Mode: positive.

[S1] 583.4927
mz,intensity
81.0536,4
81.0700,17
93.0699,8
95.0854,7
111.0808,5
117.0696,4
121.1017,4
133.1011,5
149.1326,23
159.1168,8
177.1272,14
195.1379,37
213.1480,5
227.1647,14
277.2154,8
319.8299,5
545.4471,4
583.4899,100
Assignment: Formula C35H66O6 ([M+H]+), rings plus double bonds: 3. No structure assigned. RT = 6.7 min.
Fragment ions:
  81.0700 C6H9+
  93.0699 C7H9+
  95.0854 C7H11+
  111.0808 C7H11O+
  117.0696 C9H9+
  121.1017 C9H13+
  133.1011 C10H13+
  149.1326 C11H17+
  159.1168 C12H15+
  177.1272 C12H17O+
  195.1379 C12H19O2+
  213.1480 C12H21O3+
  227.1647 C13H23O3+
  277.2154 C18H29O2+
  583.4899 C35H67O6+ precursor

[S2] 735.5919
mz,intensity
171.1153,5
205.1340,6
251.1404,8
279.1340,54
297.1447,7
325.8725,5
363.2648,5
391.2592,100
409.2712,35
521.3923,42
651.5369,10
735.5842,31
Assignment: No annotation. RT = 7.0 min

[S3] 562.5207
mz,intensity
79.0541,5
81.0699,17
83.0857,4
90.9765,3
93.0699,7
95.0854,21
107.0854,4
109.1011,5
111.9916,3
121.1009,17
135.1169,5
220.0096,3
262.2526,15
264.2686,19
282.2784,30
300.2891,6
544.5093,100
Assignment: The ion is best explained as C36H68NO3+. RT = 6.8 min.
Fragment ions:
  79.0541 C6H7+
  81.0699 C6H9+
  93.0699 C7H9+
  95.0854 C7H11+
  109.1011 C8H13+
  121.1009 C9H13+
  135.1169 C10H15+
  262.2526 C18H32N+
  264.2686 C18H34N+
  282.2784 C18H36NO+
  300.2891 C18H38NO2+
  544.5093 C36H66NO2+ loss of H2O

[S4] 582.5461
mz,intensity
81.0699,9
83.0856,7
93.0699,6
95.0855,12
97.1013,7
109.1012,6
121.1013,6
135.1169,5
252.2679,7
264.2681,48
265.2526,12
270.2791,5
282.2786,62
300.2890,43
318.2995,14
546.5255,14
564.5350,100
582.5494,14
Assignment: Composition C36H72NO4+; not identified further. RT = 7.3 min.
Fragment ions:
  81.0699 C6H9+
  83.0856 C6H11+
  93.0699 C7H9+
  95.0855 C7H11+
  97.1013 C7H13+
  109.1012 C8H13+
  121.1013 C9H13+
  135.1169 C10H15+
  252.2679 C17H34N+
  264.2681 C18H34N+
  265.2526 C18H33O+
  270.2791 C17H36NO+
  282.2786 C18H36NO+
  300.2890 C18H38NO2+
  318.2995 C18H40NO3+
  546.5255 C36H68NO2+ loss of 2 H2O
  564.5350 C36H70NO3+ loss of H2O
  582.5494 C36H72NO4+ precursor

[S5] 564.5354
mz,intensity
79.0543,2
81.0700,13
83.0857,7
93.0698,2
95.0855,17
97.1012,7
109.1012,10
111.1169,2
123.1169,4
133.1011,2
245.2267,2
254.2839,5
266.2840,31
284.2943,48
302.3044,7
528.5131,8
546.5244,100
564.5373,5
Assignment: Composition C36H70NO3+; not identified further. Co-elutes with S4, which gives this ion as a fragment: possibly formed in the source. RT = 7.3 min.
Fragment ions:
  81.0700 C6H9+
  83.0857 C6H11+
  95.0855 C7H11+
  97.1012 C7H13+
  109.1012 C8H13+
  254.2839 C17H36N+
  266.2840 C18H36N+
  284.2943 C18H38NO+
  302.3044 C18H40NO2+
  528.5131 C36H66NO+ loss of 2 H2O
  546.5244 C36H68NO2+ loss of H2O
  564.5373 C36H70NO3+ precursor

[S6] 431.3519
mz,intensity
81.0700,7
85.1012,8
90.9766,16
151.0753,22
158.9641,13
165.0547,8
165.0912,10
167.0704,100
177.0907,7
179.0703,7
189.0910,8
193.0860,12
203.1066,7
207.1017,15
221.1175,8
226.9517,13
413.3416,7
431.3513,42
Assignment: Composition C28H47O3+; not identified further. RT = 6.6 min.
Fragment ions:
  81.0700 C6H9+
  85.1012 C6H13+
  151.0753 C9H11O2+
  165.0547 C9H9O3+
  165.0912 C10H13O2+
  167.0704 C9H11O3+
  177.0907 C11H13O2+
  179.0703 C10H11O3+
  189.0910 C12H13O2+
  193.0860 C11H13O3+
  203.1066 C13H15O2+
  207.1017 C12H15O3+
  221.1175 C13H17O3+
  413.3416 C28H45O2+ loss of H2O
  431.3513 C28H47O3+ precursor

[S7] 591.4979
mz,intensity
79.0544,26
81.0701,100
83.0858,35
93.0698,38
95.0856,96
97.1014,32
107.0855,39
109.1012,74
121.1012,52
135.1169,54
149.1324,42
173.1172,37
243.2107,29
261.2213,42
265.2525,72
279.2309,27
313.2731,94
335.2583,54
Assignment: Ion formula probably C37H67O5+. RT = 6.6 min.
Fragment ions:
  79.0544 C6H7+
  81.0701 C6H9+
  83.0858 C6H11+
  93.0698 C7H9+
  95.0856 C7H11+
  97.1014 C7H13+
  107.0855 C8H11+
  109.1012 C8H13+
  121.1012 C9H13+
  135.1169 C10H15+
  149.1324 C11H17+
  173.1172 C9H17O3+
  243.2107 C18H27+
  261.2213 C18H29O+
  265.2525 C18H33O+
  279.2309 C18H31O2+
  313.2731 C19H37O3+
  335.2583 C21H35O3+

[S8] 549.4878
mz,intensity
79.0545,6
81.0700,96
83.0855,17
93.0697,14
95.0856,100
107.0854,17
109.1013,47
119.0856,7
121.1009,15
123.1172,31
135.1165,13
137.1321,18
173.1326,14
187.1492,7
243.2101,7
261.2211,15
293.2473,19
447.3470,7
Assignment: Composition C35H65O4+; not identified further. RT = 7.1 min.
Fragment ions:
  79.0545 C6H7+
  81.0700 C6H9+
  83.0855 C6H11+
  93.0697 C7H9+
  95.0856 C7H11+
  107.0854 C8H11+
  109.1013 C8H13+
  119.0856 C9H11+
  121.1009 C9H13+
  123.1172 C9H15+
  135.1165 C10H15+
  137.1321 C10H17+
  173.1326 C13H17+
  243.2101 C18H27+
  261.2211 C18H29O+
  293.2473 C19H33O2+

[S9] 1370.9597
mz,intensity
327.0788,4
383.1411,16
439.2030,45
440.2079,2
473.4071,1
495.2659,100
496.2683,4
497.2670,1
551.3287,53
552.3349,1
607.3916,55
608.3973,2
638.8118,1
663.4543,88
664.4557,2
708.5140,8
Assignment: Unknown. RT = 7.6 min

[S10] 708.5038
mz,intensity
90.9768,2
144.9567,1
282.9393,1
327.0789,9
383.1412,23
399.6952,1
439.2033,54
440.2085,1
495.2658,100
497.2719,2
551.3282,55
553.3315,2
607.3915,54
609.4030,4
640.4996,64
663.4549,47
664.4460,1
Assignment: Not annotated. RT = 7.5 min

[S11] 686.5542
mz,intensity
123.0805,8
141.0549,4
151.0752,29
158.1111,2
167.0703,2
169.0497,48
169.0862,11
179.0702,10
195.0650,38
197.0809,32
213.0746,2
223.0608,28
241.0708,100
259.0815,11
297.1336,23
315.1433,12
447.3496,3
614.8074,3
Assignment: Not annotated. RT = 7.3 min

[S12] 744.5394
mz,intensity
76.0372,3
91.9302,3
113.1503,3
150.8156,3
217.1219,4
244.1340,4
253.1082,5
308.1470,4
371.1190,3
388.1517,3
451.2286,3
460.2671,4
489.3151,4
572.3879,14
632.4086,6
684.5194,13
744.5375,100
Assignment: Unknown. RT = 6.6 min

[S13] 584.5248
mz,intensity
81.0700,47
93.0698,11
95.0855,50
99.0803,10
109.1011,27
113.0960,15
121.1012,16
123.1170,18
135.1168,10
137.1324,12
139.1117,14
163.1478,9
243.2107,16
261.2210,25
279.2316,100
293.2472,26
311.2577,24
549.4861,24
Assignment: C35H70NO5+ fits the precursor and fragments; [M+NH4]+ of C35H66O5. Structure not assigned. RT = 7.2 min.
Fragment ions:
  81.0700 C6H9+
  93.0698 C7H9+
  95.0855 C7H11+
  99.0803 C6H11O+
  109.1011 C8H13+
  113.0960 C7H13O+
  121.1012 C9H13+
  123.1170 C9H15+
  135.1168 C10H15+
  137.1324 C10H17+
  139.1117 C9H15O+
  163.1478 C12H19+
  243.2107 C18H27+
  261.2210 C18H29O+
  279.2316 C18H31O2+
  293.2472 C19H33O2+
  311.2577 C19H35O3+
  549.4861 C35H65O4+ loss of H2O + NH3

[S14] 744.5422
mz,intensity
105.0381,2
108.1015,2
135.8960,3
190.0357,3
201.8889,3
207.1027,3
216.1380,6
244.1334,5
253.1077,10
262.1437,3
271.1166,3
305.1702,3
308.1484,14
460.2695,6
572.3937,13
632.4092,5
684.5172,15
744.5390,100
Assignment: No confident match or formula. RT = 6.6 min

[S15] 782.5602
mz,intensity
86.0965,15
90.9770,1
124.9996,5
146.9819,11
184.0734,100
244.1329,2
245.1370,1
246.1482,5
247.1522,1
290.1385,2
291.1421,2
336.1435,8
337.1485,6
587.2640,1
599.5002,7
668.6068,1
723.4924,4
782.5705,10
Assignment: Unknown. RT = 7.2 min

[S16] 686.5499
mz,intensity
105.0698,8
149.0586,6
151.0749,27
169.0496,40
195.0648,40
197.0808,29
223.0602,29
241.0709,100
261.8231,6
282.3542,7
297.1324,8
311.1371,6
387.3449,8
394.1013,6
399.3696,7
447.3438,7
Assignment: No confident match or formula. RT = 7.3 min

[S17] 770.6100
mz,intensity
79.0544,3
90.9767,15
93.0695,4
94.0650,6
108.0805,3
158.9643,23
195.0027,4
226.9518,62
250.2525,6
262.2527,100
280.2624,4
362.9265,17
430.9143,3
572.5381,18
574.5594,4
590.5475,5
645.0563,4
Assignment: Not annotated. RT = 7.6 min

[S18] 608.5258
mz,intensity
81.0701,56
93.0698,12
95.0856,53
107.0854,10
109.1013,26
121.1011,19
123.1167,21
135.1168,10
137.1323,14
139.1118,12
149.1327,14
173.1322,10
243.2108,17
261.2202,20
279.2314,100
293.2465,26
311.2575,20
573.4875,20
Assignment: Ion C37H70NO5+, likely [M+NH4]+ of C37H66O5; structure open. RT = 6.7 min.
Fragment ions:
  81.0701 C6H9+
  93.0698 C7H9+
  95.0856 C7H11+
  107.0854 C8H11+
  109.1013 C8H13+
  121.1011 C9H13+
  123.1167 C9H15+
  135.1168 C10H15+
  137.1323 C10H17+
  139.1118 C9H15O+
  149.1327 C11H17+
  173.1322 C13H17+
  243.2108 C18H27+
  261.2202 C18H29O+
  279.2314 C18H31O2+
  293.2465 C19H33O2+
  311.2575 C19H35O3+
  573.4875 C37H65O4+ loss of H2O + NH3

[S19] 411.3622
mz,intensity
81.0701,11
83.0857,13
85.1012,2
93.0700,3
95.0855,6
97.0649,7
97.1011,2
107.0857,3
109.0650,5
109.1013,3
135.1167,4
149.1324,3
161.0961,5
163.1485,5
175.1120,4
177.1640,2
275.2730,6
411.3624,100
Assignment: Ion C29H47O+, likely [M+H]+ of C29H46O; structure open. RT = 7.2 min.
Fragment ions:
  81.0701 C6H9+
  83.0857 C6H11+
  85.1012 C6H13+
  93.0700 C7H9+
  95.0855 C7H11+
  97.0649 C6H9O+
  97.1011 C7H13+
  107.0857 C8H11+
  109.0650 C7H9O+
  109.1013 C8H13+
  135.1167 C10H15+
  149.1324 C11H17+
  161.0961 C11H13O+
  163.1485 C12H19+
  175.1120 C12H15O+
  177.1640 C13H21+
  275.2730 C20H35+ loss of C9H12O
  411.3624 C29H47O+ precursor
Possible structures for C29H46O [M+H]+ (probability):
  Stigmasta-4,6-dien-3-one, CCC(CCC(C)C1CCC2C3C=CC4=CC(=O)CCC4(C)C3CCC12C)C(C)C (0.40)
  Stigmasta-3,5-dien-7-one, CCC(CCC(C)C1CCC2C3C(=O)C=C4C=CCCC4(C)C3CCC12C)C(C)C (0.06)
  CCC(CCC(C)C1CCC2C3CC(=O)C4=CC=CCC4(C)C3CCC12C)C(C)C (0.04)
  something else (0.50)

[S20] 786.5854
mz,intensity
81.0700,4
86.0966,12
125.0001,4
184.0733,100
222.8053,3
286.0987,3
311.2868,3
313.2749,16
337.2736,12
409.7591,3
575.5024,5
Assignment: Unassigned. RT = 6.9 min

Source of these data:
Sample origin: Zea mays, Bacillus subtilis
Acquired on: Q-Exactive
Preparation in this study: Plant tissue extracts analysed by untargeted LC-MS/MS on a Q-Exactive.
Sample: time: time point T4; material: seed
Title: Corn Time Laps II
MassIVE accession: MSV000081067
